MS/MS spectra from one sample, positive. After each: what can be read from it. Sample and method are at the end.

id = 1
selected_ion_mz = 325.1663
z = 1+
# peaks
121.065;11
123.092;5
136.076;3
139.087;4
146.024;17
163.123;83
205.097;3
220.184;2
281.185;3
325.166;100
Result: Composition C18H21N4O2+; not identified further. Observed at 2.9 min.
Peak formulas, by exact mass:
  121.065 C8H9O+
  123.092 C7H11N2+
  139.087 C7H11N2O+
  163.123 C10H15N2+
  325.166 C18H21N4O2+ (precursor)

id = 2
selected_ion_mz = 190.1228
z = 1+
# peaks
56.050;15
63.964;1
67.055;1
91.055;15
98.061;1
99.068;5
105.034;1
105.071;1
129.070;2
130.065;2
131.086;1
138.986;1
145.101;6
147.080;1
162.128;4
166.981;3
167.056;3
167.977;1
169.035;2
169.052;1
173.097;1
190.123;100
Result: Composition C12H16NO+; not identified further. Observed at 2.9 min.
Peak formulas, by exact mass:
  56.050 C3H6N+
  67.055 C5H7+
  91.055 C7H7+ (C5H9NO lost)
  98.061 C5H8NO+ (C7H8 lost)
  105.034 C7H5O+ (C5H11N lost)
  105.071 C8H9+ (C4H7NO lost)
  129.070 C10H9+ (C2H7NO lost)
  130.065 C9H8N+ (C3H8O lost)
  131.086 C10H11+ (C2H5NO lost)
  145.101 C11H13+ (CH3NO lost)
  147.080 C10H11O+ (C2H5N lost)
  162.128 C11H16N+ (CO lost)
  173.097 C12H13O+ (NH3 lost)
  190.123 C12H16NO+ (precursor)

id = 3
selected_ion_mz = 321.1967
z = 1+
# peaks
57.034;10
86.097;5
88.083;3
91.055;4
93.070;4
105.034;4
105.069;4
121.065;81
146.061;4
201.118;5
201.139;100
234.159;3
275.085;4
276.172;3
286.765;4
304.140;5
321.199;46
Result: Composition C21H25N2O+; not identified further. Observed at 2.9 min.
Peak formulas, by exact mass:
  57.034 C3H5O+
  86.097 C5H12N+
  105.034 C7H5O+
  105.069 C8H9+
  121.065 C8H9O+
  201.139 C13H17N2+
  321.199 C21H25N2O+ (precursor)

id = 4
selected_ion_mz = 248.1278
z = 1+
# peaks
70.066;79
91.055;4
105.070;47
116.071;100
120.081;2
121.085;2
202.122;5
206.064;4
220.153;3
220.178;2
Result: C14H17NO3, [M+H]+, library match (level 2). SMILES O=C(O)C1CCCN1C(=O)CCc1ccccc1. Observed at 2.8 min.
Peak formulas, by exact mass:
  70.066 C4H8N+ pyrrolinium (proline/pyrrolidine immonium)
  91.055 C7H7+ benzyl/tropylium
  105.070 C8H9+ from *CCc1ccccc1
  116.071 C5H10NO2+ from *N1CCCC1C(=O)O

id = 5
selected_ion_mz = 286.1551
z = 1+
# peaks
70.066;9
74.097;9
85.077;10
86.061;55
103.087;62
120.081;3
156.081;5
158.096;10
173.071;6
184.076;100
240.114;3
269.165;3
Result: Level 4: C16H19N3O2 | [M+H]+. Observed at 2.9 min.
Peak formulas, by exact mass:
  70.066 C4H8N+
  74.097 C4H12N+
  85.077 C4H9N2+
  86.061 C4H8NO+
  103.087 C4H11N2O+
  156.081 C11H10N+
  158.096 C11H12N+
  173.071 C10H9N2O+
  184.076 C12H10NO+

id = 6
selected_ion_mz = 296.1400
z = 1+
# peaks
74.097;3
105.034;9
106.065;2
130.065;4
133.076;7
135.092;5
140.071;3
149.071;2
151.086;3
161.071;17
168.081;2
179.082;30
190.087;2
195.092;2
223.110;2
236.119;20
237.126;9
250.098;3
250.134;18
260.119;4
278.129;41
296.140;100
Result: Ion C17H18N3O2+, likely [M+H]+ of C17H17N3O2; structure open. Observed at 3.0 min.
Peak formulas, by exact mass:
  105.034 C7H5O+
  106.065 C7H8N+
  130.065 C9H8N+
  133.076 C8H9N2+
  135.092 C8H11N2+
  140.071 C7H10NO2+
  149.071 C8H9N2O+
  151.086 C8H11N2O+
  161.071 C9H9N2O+
  179.082 C9H11N2O2+
  190.087 C11H12NO2+
  195.092 C13H11N2+
  236.119 C15H14N3+ (C2H4O2 lost)
  237.126 C15H15N3+•
  250.098 C15H12N3O+ (C2H6O lost)
  250.134 C16H16N3+ (CH2O2 lost)
  260.119 C17H14N3+ (2 H2O lost)
  278.129 C17H16N3O+ (H2O lost)
  296.140 C17H18N3O2+ (precursor)

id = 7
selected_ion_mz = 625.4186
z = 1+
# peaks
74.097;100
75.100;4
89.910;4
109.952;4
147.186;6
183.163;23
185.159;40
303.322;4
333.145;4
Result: Not annotated. Observed at 3.1 min.

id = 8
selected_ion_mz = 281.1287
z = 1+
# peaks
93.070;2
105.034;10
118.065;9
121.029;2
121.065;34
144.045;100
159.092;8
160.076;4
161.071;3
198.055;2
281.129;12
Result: Ion C17H17N2O2+, likely [M+H]+ of C17H16N2O2; structure open. Class: Indoles and derivatives. Observed at 2.8 min.
Peak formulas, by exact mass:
  105.034 C7H5O+
  118.065 C8H8N+
  121.065 C8H9O+
  144.045 C9H6NO+
  159.092 C10H11N2+
  160.076 C10H10NO+
  281.129 C17H17N2O2+ (precursor)
Ranked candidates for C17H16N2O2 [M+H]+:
  N-[2-(4-hydroxyphenyl)ethyl]-1H-indole-2-carboxamide, O=C(NCCc1ccc(O)cc1)c1cc2ccccc2[nH]1 (42%)
  N-[2-(4-hydroxyphenyl)ethyl]-1H-indole-3-carboxamide, O=C(NCCc1ccc(O)cc1)c1c[nH]c2ccccc12 (4%)
  none of these (54%)

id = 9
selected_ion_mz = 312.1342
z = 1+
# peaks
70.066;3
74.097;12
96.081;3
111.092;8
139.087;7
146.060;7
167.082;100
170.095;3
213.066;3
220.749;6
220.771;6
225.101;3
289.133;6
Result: Ion C17H18N3O3+, likely [M+H]+ of C17H17N3O3; structure open. Observed at 2.8 min.
Peak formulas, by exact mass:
  111.092 C6H11N2+
  139.087 C7H11N2O+
  146.060 C9H8NO+
  167.082 C8H11N2O2+
Ranked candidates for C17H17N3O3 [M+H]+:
  O=C1C2CC3(CN2C(=O)C2CCCN12)C(=O)Nc1ccccc13 (10%)
  none of these (90%)

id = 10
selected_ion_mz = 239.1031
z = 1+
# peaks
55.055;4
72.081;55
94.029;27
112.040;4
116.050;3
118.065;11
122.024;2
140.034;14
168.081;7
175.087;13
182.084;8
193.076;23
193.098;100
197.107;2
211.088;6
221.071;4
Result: Ion C11H15N2O4+, likely [M+H]+ of C11H14N2O4; structure open. Class: Carboxylic acids and derivatives. Observed at 3.0 min.
Peak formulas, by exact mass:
  72.081 C4H10N+
  94.029 C5H4NO+
  112.040 C5H6NO2+
  118.065 C8H8N+
  140.034 C6H6NO3+ (C5H9NO lost)
  175.087 C10H11N2O+ (CH2O2 + H2O lost)
  193.098 C10H13N2O2+ (CH2O2 lost)
Ranked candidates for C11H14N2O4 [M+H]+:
  CC(C)C(NC(=O)c1cccc(=O)[nH]1)C(=O)O (8%)
  CC(C)C(NC(=O)c1ccc[nH]c1=O)C(=O)O (5%)
  none of these (87%)

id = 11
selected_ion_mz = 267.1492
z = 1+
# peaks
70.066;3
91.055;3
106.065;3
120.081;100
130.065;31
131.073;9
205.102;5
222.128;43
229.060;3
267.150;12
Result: Composition C17H19N2O+; not identified further. Observed at 2.8 min.
Peak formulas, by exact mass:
  120.081 C8H10N+
  130.065 C9H8N+
  205.102 C16H13+ (CH6N2O lost)
  222.128 C16H16N+ (CH3NO lost)
  267.150 C17H19N2O+ (precursor)

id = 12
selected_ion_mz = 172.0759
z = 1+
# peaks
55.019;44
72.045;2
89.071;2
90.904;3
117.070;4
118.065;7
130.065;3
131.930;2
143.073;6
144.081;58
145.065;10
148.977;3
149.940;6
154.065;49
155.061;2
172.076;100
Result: Composition C11H10NO+; not identified further. Observed at 2.9 min.
Peak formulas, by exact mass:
  55.019 C3H3O+
  117.070 C9H9+ (C2HNO lost)
  118.065 C8H8N+ (C3H2O lost)
  130.065 C9H8N+ (C2H2O lost)
  144.081 C10H10N+ (CO lost)
  145.065 C10H9O+ (HCN lost)
  154.065 C11H8N+ (H2O lost)
  172.076 C11H10NO+ (precursor)

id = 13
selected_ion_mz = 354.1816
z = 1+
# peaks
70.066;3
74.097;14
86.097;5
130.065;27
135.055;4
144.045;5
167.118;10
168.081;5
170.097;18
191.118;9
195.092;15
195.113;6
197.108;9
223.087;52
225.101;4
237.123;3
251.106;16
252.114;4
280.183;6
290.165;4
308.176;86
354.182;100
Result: Composition C20H24N3O3+; not identified further. Class: Carboxylic acids and derivatives. Observed at 2.9 min.
Peak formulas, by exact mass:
  74.097 C4H12N+
  86.097 C5H12N+
  130.065 C9H8N+
  135.055 C7H7N2O+
  144.045 C9H6NO+
  167.118 C9H15N2O+
  168.081 C12H10N+
  170.097 C12H12N+
  191.118 C11H15N2O+
  195.092 C13H11N2+
  195.113 C10H15N2O2+
  197.108 C13H13N2+
  223.087 C14H11N2O+
  251.106 C15H13N3O+•
  252.114 C15H14N3O+
  308.176 C19H22N3O+ (CH2O2 lost)
  354.182 C20H24N3O3+ (precursor)

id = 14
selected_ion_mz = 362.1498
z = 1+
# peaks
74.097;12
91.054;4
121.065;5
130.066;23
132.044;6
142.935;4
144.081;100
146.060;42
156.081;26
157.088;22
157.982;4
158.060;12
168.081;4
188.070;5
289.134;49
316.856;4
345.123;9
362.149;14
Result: Ion C21H20N3O3+, likely [M+H]+ of C21H19N3O3; structure open. Observed at 2.8 min.
Peak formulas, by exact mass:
  91.054 C7H7+
  121.065 C8H9O+
  130.066 C9H8N+
  132.044 C8H6NO+
  144.081 C10H10N+
  146.060 C9H8NO+
  156.081 C11H10N+
  157.088 C11H11N+•
  158.060 C10H8NO+
  168.081 C12H10N+
  289.134 C19H17N2O+ (C2H3NO2 lost)
  345.123 C21H17N2O3+ (NH3 lost)
  362.149 C21H20N3O3+ (precursor)
Ranked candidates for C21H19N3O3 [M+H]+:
  Indole-3-acetyl-L-tryptophan, O=C(Cc1c[nH]c2ccccc12)NC(Cc1c[nH]c2ccccc12)C(=O)O (12%)
  O=C(O)C1Cc2c([nH]c3ccccc23)C(Cc2c[nH]c3ccc(O)cc23)N1 (in silico) (8%)
  O=C(O)C1Cc2c([nH]c3ccccc23)C(Cc2c(O)[nH]c3ccccc23)N1 (in silico) (3%)
  none of these (77%)

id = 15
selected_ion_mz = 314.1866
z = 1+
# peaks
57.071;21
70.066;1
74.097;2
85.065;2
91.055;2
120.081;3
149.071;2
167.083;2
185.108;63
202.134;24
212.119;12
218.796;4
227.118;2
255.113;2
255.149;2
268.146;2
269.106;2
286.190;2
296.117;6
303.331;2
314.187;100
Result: Composition C18H24N3O2+; not identified further. Observed at 2.8 min.
Peak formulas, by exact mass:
  57.071 C4H9+
  120.081 C8H10N+
  185.108 C12H13N2+
  202.134 C12H16N3+
  212.119 C13H14N3+
  314.187 C18H24N3O2+ (precursor)

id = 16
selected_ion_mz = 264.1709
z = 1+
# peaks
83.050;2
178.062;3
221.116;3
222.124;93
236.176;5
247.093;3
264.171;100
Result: Composition C14H22N3O2+; not identified further. Observed at 3.1 min.
Peak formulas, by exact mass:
  222.124 C11H16N3O2+ (C3H6 lost)
  236.176 C13H22N3O+ (CO lost)
  264.171 C14H22N3O2+ (precursor)

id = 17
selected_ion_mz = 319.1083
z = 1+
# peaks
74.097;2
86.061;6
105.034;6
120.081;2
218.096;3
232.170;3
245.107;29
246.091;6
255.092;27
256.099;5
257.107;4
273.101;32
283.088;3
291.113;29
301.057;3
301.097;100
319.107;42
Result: Ion C19H15N2O3+, likely [M+H]+ of C19H14N2O3; structure open. Observed at 2.9 min.
Peak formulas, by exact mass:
  105.034 C7H5O+
  245.107 C17H13N2+ (C2H2O3 lost)
  246.091 C17H12NO+ (C2H3NO2 lost)
  255.092 C18H11N2+ (CH2O2 + H2O lost)
  257.107 C18H13N2+ (CH2O3 lost)
  291.113 C18H15N2O2+ (CO lost)
  301.097 C19H13N2O2+ (H2O lost)
  319.107 C19H15N2O3+ (precursor)
Ranked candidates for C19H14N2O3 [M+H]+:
  O=C(O)c1cc2c([nH]c3ccccc32)c(C(O)c2ccccc2)n1 (in silico) (15%)
  O=C(O)c1cc2c([nH]c3ccccc32)c(-c2ccc(CO)cc2)n1 (4%)
  none of these (81%)

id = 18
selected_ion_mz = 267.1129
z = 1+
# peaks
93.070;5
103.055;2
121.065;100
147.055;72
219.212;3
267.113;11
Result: Ion C16H15N2O2+, likely [M+H]+ of C16H14N2O2; structure open. Observed at 2.9 min.
Peak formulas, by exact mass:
  93.070 C7H9+
  121.065 C8H9O+
  147.055 C8H7N2O+
  267.113 C16H15N2O2+ (precursor)
Ranked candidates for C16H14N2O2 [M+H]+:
  O=c1c2ccccc2ncn1CCc1ccc(O)cc1 (in silico) (14%)
  3-[2-(4-hydroxyphenyl)ethylimino]-1H-indol-2-one, O=C1Nc2ccccc2C1=NCCc1ccc(O)cc1 (6%)
  4-(2-quinazolin-4-yloxyethyl)phenol, Oc1ccc(CCOc2ncnc3ccccc23)cc1 (4%)
  none of these (76%)

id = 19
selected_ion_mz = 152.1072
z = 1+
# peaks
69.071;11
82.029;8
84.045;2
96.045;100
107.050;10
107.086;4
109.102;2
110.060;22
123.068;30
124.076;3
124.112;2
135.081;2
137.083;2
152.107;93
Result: Composition C9H14NO+; not identified further. Observed at 2.8 min.
Peak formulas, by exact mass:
  69.071 C5H9+ (C4H5NO lost)
  82.029 C4H4NO+ (C5H10 lost)
  96.045 C5H6NO+ (C4H8 lost)
  107.050 C7H7O+ (C2H7N lost)
  110.060 C6H8NO+ (C3H6 lost)
  123.068 C7H9NO+•
  152.107 C9H14NO+ (precursor)

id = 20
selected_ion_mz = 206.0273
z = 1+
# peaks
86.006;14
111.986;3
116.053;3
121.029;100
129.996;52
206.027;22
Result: Ion C10H8NO2S+, likely [M+H]+ of C10H7NO2S; structure open. Class: Organooxygen compounds. Observed at 3.0 min.
Peak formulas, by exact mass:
  86.006 C3H4NS+
  121.029 C7H5O2+ (C3H3NS lost)
  129.996 C4H4NO2S+ (C6H4 lost)
  206.027 C10H8NO2S+ (precursor)
Ranked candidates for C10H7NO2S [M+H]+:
  (4-hydroxyphenyl)-(1,3-thiazol-2-yl)methanone, O=C(c1ccc(O)cc1)c1nccs1 (44%)
  (2-hydroxyphenyl)-(1,3-thiazol-2-yl)methanone, O=C(c1nccs1)c1ccccc1O (32%)
  none of these (24%)

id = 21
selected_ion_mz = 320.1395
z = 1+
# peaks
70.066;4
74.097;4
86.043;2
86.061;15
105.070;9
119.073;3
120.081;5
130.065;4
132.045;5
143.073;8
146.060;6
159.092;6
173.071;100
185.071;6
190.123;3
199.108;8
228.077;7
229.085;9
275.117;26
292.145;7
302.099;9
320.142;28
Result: Composition C19H18N3O2+; not identified further. Observed at 3.0 min.
Peak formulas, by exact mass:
  86.061 C4H8NO+
  105.070 C8H9+
  120.081 C8H10N+
  130.065 C9H8N+
  132.045 C8H6NO+
  146.060 C9H8NO+
  159.092 C10H11N2+
  173.071 C10H9N2O+
  185.071 C11H9N2O+
  228.077 C12H10N3O2+ (C7H8 lost)
  292.145 C18H18N3O+ (CO lost)
  320.142 C19H18N3O2+ (precursor)

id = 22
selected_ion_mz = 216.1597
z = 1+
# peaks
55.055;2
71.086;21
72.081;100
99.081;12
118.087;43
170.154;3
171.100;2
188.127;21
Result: Ion C11H22NO3+, likely [M+H]+ of C11H21NO3; structure open. Class: Carboxylic acids and derivatives. Observed at 3.0 min.
Peak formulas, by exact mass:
  71.086 C5H11+
  72.081 C4H10N+
  99.081 C6H11O+
  118.087 C5H12NO2+ (C6H10O lost)

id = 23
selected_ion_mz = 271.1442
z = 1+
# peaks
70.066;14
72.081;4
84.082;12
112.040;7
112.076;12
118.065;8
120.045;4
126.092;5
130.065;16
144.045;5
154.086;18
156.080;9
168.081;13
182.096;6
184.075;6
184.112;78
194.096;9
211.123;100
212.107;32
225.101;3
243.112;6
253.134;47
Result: Composition C16H19N2O2+; not identified further. Class: Indoles and derivatives. Observed at 3.1 min.
Peak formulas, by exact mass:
  70.066 C4H8N+
  72.081 C4H10N+
  84.082 C5H10N+
  112.040 C5H6NO2+
  112.076 C6H10NO+
  118.065 C8H8N+
  120.045 C7H6NO+
  126.092 C7H12NO+
  130.065 C9H8N+
  144.045 C9H6NO+
  154.086 C8H12NO2+
  156.080 C11H10N+
  168.081 C12H10N+
  182.096 C13H12N+ (C3H7NO2 lost)
  184.112 C13H14N+ (C3H5NO2 lost)
  194.096 C14H12N+ (C2H7NO2 lost)
  211.123 C14H15N2+ (C2H4O2 lost)
  212.107 C14H14NO+ (C2H5NO lost)
  253.134 C16H17N2O+ (H2O lost)

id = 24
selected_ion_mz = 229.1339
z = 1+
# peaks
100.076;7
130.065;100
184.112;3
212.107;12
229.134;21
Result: Composition C14H17N2O+; not identified further. Class: Indoles and derivatives. Observed at 2.9 min.
Peak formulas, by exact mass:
  100.076 C5H10NO+
  130.065 C9H8N+ (C5H9NO lost)
  212.107 C14H14NO+ (NH3 lost)
  229.134 C14H17N2O+ (precursor)

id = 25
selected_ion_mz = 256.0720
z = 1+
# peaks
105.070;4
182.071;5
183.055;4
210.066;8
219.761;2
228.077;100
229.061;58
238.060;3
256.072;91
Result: Ion C13H10N3O3+, likely [M+H]+ of C13H9N3O3; structure open. Observed at 2.9 min.
Peak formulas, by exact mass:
  182.071 C11H8N3+ (C2H2O3 lost)
  183.055 C11H7N2O+ (C2H3NO2 lost)
  210.066 C12H8N3O+ (CH2O2 lost)
  228.077 C12H10N3O2+ (CO lost)
  229.061 C12H9N2O3+ (HCN lost)
  256.072 C13H10N3O3+ (precursor)
Ranked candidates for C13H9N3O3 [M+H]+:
  1-carbamoyl-9H-pyrido[3,4-b]indole-3-carboxylic acid, NC(=O)c1nc(C(=O)O)cc2c1[nH]c1ccccc12 (48%)
  none of these (52%)

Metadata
Species: Bacillus subtilis
Treatment: untreated control
Data set: ChemProp2-Xenobiotic Metabolism
Keywords: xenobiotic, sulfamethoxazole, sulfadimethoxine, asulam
